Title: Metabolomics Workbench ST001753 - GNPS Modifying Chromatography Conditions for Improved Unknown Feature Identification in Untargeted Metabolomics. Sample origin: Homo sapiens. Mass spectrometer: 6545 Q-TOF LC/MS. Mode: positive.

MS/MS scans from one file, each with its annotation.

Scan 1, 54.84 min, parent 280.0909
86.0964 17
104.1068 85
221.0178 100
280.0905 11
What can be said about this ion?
C8H20NO6P, seen as [M+Na]+; assigned to Glycero-3-phosphocholine, C[N+](C)(C)CCOP(=O)([O-])OCC(O)CO. Likely class: Glycerophospholipids.
Fragment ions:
- 280.0905: C8H20NNaO6P+ (precursor)
- 221.0178: C5H11NaO6P+ from *CCOP(=O)([O-])OCC(O)CO
- 104.1068: C5H14NO+ choline
- 86.0964: C5H12N+
Possible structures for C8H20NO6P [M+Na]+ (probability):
- 0.98 Glycero-3-phosphocholine, C[N+](C)(C)CCOP(=O)([O-])OCC(O)CO
- 0.02 none of these

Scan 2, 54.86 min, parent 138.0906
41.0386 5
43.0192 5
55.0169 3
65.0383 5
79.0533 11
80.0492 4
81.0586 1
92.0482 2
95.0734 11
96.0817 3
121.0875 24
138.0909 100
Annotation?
Composition C8H12NO+; not identified further.
Fragment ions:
- 138.0909: C8H12NO+ (precursor)
- 96.0817: C6H10N+ loss of C2H2O
- 92.0482: C6H6N+ loss of C2H6O
- 80.0492: C5H6N+ loss of C3H6O
- 79.0533: C6H7+ loss of C2H5NO
- 65.0383: C5H5+ loss of C3H7NO
- 55.0169: C3H3O+ loss of C5H9N
- 43.0192: C2H3O+ loss of C6H9N
- 41.0386: C3H5+ loss of C5H7NO
Possible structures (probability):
- 0.17 2,4,6-Trimethylpyridine 1-oxide, Cc1cc(C)[n+]([O-])c(C)c1 as [M+H]+
- 0.09 1-hydroxy-3,4,5-trimethylpyridin-1-ium, Cc1c[n+](O)cc(C)c1C as [M]+
- 0.09 1-hydroxy-2,3,4-trimethylpyridin-1-ium, Cc1cc[n+](O)c(C)c1C as [M]+
- 0.08 1-hydroxy-2,3,6-trimethylpyridin-1-ium, Cc1ccc(C)[n+](O)c1C as [M]+
- 0.04 2,4,5-trimethyl-1-oxidopyridin-1-ium, Cc1cc(C)[n+]([O-])cc1C as [M+H]+
- 0.53 none of these

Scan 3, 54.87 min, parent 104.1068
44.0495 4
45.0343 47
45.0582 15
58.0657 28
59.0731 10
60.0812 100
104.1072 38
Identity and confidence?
Composition C5H14NO+; not identified further.
Fragment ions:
- 104.1072: C5H14NO+ (precursor)
- 60.0812: C3H10N+ loss of C2H4O
- 58.0657: C3H8N+ loss of C2H6O
- 45.0343: C2H5O+ loss of C3H9N
